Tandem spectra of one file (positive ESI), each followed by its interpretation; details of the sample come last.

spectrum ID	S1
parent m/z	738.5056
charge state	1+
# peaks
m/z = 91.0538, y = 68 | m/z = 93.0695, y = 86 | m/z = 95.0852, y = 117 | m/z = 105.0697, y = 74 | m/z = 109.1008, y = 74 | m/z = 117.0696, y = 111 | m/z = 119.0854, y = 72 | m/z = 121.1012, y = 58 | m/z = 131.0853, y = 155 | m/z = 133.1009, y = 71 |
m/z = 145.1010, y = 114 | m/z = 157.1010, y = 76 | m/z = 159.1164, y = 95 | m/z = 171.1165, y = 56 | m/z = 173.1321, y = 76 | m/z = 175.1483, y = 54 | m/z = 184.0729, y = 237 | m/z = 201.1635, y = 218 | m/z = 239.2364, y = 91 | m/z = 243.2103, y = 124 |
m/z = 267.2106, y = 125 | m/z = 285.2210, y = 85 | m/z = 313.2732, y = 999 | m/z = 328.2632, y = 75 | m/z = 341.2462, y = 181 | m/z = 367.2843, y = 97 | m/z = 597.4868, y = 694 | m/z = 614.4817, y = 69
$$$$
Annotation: Composition C41H73NO8P+; not identified further. Elutes at 38.2 min.
Annotated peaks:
- 597.4868 C39H65O4+ (C2H8NO4P lost)
- 367.2843 C22H39O4+
- 328.2632 C22H34NO+
- 313.2732 C19H37O3+
- 285.2210 C20H29O+
- 267.2106 C20H27+
- 243.2103 C18H27+
- 239.2364 C16H31O+
- 201.1635 C15H21+
- 184.0729 C5H15NO4P+
- 175.1483 C13H19+
- 173.1321 C13H17+
- 171.1165 C13H15+
- 159.1164 C12H15+
- 157.1010 C12H13+
- 145.1010 C11H13+
- 133.1009 C10H13+
- 131.0853 C10H11+
- 121.1012 C9H13+
- 119.0854 C9H11+
- 117.0696 C9H9+
- 109.1008 C8H13+
- 105.0697 C8H9+
- 95.0852 C7H11+
- 93.0695 C7H9+
- 91.0538 C7H7+

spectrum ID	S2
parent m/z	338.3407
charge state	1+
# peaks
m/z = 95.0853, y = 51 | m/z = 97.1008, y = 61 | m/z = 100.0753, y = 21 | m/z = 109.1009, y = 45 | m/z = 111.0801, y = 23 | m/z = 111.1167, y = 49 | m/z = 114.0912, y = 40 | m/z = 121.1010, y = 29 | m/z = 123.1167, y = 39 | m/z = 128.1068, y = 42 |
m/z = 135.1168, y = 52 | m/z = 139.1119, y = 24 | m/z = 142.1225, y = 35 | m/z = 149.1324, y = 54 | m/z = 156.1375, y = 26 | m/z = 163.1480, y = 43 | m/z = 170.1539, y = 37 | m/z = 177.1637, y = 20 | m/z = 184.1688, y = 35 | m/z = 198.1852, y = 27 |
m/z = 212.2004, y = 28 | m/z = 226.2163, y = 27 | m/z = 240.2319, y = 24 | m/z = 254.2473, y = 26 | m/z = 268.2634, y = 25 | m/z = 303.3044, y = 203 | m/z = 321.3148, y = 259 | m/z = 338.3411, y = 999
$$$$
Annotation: C22H43NO, seen as [M+H]+: FA 22:1 amide. Elutes at 38.6 min.
Annotated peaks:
- 338.3411 C22H44NO+ (precursor)
- 321.3148 C22H41O+ (NH3 lost)
- 303.3044 C22H39+ (H2O + NH3 lost)
- 268.2634 C17H34NO+ (C5H10 lost)
- 254.2473 C16H32NO+ (C6H12 lost)
- 240.2319 C15H30NO+ (C7H14 lost)
- 226.2163 C14H28NO+ (C8H16 lost)
- 212.2004 C13H26NO+ (C9H18 lost)
- 198.1852 C12H24NO+ (C10H20 lost)
- 184.1688 C11H22NO+ (C11H22 lost)
- 177.1637 C13H21+ (C9H23NO lost)
- 170.1539 C10H20NO+ (C12H24 lost)
- 163.1480 C12H19+ (C10H25NO lost)
- 156.1375 C9H18NO+ (C13H26 lost)
- 149.1324 C11H17+ (C11H27NO lost)
- 142.1225 C8H16NO+ (C14H28 lost)
- 139.1119 C9H15O+ (C13H29N lost)
- 135.1168 C10H15+
- 128.1068 C7H14NO+
- 123.1167 C9H15+
- 121.1010 C9H13+
- 114.0912 C6H12NO+
- 111.1167 C8H15+
- 109.1009 C8H13+
- 97.1008 C7H13+

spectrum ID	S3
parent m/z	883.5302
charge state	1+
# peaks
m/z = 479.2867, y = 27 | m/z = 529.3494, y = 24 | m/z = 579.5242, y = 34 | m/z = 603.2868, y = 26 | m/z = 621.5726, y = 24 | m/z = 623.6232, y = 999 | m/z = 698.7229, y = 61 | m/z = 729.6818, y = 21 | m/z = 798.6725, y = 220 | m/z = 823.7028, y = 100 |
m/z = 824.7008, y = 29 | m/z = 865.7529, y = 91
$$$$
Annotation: Unassigned. Elutes at 38.9 min.

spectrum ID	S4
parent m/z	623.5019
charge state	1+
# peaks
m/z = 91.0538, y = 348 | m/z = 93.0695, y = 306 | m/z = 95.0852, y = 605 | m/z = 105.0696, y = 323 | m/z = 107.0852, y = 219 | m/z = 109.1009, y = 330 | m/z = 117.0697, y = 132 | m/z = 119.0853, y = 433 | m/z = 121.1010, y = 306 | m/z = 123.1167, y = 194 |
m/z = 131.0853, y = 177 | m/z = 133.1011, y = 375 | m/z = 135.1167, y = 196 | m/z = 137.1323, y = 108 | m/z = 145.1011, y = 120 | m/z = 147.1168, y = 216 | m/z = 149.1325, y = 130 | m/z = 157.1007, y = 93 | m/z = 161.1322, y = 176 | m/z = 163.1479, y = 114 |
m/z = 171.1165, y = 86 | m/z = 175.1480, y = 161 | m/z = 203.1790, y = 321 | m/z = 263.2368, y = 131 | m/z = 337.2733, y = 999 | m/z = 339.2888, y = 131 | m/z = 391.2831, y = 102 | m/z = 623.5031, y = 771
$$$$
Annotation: Composition C41H67O4+; not identified further. Elutes at 38.9 min.
Annotated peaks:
- 623.5031 C41H67O4+ (precursor)
- 391.2831 C24H39O4+
- 339.2888 C21H39O3+
- 337.2733 C21H37O3+
- 263.2368 C18H31O+
- 203.1790 C15H23+
- 175.1480 C13H19+
- 171.1165 C13H15+
- 163.1479 C12H19+
- 161.1322 C12H17+
- 157.1007 C12H13+
- 149.1325 C11H17+
- 147.1168 C11H15+
- 145.1011 C11H13+
- 137.1323 C10H17+
- 135.1167 C10H15+
- 133.1011 C10H13+
- 131.0853 C10H11+
- 123.1167 C9H15+
- 121.1010 C9H13+
- 119.0853 C9H11+
- 117.0697 C9H9+
- 109.1009 C8H13+
- 107.0852 C8H11+
- 105.0696 C8H9+
- 95.0852 C7H11+
- 93.0695 C7H9+
- 91.0538 C7H7+

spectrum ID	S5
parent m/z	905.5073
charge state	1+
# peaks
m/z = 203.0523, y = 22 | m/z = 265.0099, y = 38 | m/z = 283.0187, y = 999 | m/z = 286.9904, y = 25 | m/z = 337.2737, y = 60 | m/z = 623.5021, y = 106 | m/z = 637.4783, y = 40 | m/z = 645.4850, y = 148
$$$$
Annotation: [M+Na]+ of PI 38:6, C47H79O13P. Elutes at 39.0 min.
Annotated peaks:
- 337.2737 C21H37O3+
- 283.0187 C6H13NaO9P+

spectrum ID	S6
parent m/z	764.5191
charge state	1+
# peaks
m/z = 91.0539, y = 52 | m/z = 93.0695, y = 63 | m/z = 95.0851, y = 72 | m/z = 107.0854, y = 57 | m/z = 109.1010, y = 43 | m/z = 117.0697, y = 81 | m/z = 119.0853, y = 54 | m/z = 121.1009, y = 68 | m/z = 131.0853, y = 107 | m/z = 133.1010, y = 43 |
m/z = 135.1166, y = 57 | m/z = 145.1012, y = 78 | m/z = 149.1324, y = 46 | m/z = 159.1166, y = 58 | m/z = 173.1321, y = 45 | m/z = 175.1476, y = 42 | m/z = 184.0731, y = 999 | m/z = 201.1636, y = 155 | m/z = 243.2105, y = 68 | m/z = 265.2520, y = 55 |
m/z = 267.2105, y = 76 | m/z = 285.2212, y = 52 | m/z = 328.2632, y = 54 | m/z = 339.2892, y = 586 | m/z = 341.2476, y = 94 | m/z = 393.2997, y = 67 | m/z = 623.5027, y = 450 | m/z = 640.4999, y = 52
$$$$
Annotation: Composition C43H75NO8P+; not identified further. Elutes at 39.4 min.
Annotated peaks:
- 623.5027 C41H67O4+ (C2H8NO4P lost)
- 393.2997 C24H41O4+
- 341.2476 C23H33O2+
- 339.2892 C21H39O3+
- 328.2632 C22H34NO+
- 285.2212 C20H29O+
- 267.2105 C20H27+
- 265.2520 C18H33O+
- 243.2105 C18H27+
- 201.1636 C15H21+
- 184.0731 C5H15NO4P+
- 175.1476 C13H19+
- 173.1321 C13H17+
- 159.1166 C12H15+
- 149.1324 C11H17+
- 145.1012 C11H13+
- 135.1166 C10H15+
- 133.1010 C10H13+
- 131.0853 C10H11+
- 121.1009 C9H13+
- 119.0853 C9H11+
- 117.0697 C9H9+
- 109.1010 C8H13+
- 107.0854 C8H11+
- 95.0851 C7H11+
- 93.0695 C7H9+
- 91.0539 C7H7+

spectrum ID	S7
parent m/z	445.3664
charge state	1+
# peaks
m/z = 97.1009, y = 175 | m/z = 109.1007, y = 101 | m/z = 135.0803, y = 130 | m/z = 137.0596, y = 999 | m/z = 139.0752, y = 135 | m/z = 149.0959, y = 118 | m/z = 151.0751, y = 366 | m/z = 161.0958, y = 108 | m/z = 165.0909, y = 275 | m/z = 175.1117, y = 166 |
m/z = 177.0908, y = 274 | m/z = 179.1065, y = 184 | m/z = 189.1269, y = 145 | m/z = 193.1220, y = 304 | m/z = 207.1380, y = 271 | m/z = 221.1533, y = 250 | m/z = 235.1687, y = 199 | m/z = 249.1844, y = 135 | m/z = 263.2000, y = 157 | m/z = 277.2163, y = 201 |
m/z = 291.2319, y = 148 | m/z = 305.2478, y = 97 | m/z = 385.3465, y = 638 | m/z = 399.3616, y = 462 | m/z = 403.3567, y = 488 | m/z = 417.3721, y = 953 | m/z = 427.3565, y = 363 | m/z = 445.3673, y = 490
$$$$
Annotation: Composition C29H49O3+; not identified further. Elutes at 39.7 min.
Annotated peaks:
- 445.3673 C29H49O3+ (precursor)
- 427.3565 C29H47O2+ (H2O lost)
- 417.3721 C28H49O2+ (CO lost)
- 403.3567 C27H47O2+ (C2H2O lost)
- 399.3616 C28H47O+ (CH2O2 lost)
- 385.3465 C27H45O+ (C2H4O2 lost)
- 305.2478 C20H33O2+ (C9H16O lost)
- 291.2319 C19H31O2+ (C10H18O lost)
- 277.2163 C18H29O2+ (C11H20O lost)
- 263.2000 C17H27O2+ (C12H22O lost)
- 249.1844 C16H25O2+ (C13H24O lost)
- 235.1687 C15H23O2+
- 221.1533 C14H21O2+
- 207.1380 C13H19O2+
- 193.1220 C12H17O2+
- 189.1269 C13H17O+
- 179.1065 C11H15O2+
- 177.0908 C11H13O2+
- 175.1117 C12H15O+
- 165.0909 C10H13O2+
- 161.0958 C11H13O+
- 151.0751 C9H11O2+
- 149.0959 C10H13O+
- 139.0752 C8H11O2+
- 137.0596 C8H9O2+
- 135.0803 C9H11O+
- 109.1007 C8H13+
- 97.1009 C7H13+

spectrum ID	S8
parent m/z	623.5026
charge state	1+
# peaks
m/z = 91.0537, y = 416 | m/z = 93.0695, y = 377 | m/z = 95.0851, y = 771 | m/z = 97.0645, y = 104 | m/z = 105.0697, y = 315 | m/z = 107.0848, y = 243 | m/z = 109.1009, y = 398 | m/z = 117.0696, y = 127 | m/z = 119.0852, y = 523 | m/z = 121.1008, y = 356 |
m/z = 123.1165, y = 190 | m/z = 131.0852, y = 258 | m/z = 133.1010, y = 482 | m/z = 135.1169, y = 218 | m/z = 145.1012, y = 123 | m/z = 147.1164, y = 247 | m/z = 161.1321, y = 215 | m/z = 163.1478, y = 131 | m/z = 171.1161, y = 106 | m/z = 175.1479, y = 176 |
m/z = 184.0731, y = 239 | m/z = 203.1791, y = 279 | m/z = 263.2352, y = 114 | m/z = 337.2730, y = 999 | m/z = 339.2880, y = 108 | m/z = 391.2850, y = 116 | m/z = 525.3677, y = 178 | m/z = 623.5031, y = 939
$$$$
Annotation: Likely formula C41H68O5 ([M+H-H2O]+, ion C41H67O4+). Elutes at 40.0 min.
Annotated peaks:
- 623.5031 C41H67O4+ (precursor)
- 391.2850 C24H39O4+
- 339.2880 C21H39O3+
- 337.2730 C21H37O3+
- 263.2352 C18H31O+
- 203.1791 C15H23+
- 184.0731 C9H12O4+•
- 175.1479 C13H19+
- 171.1161 C13H15+
- 163.1478 C12H19+
- 161.1321 C12H17+
- 147.1164 C11H15+
- 145.1012 C11H13+
- 135.1169 C10H15+
- 133.1010 C10H13+
- 131.0852 C10H11+
- 123.1165 C9H15+
- 121.1008 C9H13+
- 119.0852 C9H11+
- 117.0696 C9H9+
- 109.1009 C8H13+
- 107.0848 C8H11+
- 105.0697 C8H9+
- 97.0645 C6H9O+
- 95.0851 C7H11+
- 93.0695 C7H9+
- 91.0537 C7H7+

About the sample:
Organism: Papio anubis
Acquired on: LTQ Orbitrap Velos (Thermo Scientific)
Material: fetal cardiac tissue
Title: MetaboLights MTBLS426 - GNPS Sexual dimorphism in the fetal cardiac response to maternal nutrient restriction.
Keywords: Papio anubis
MassIVE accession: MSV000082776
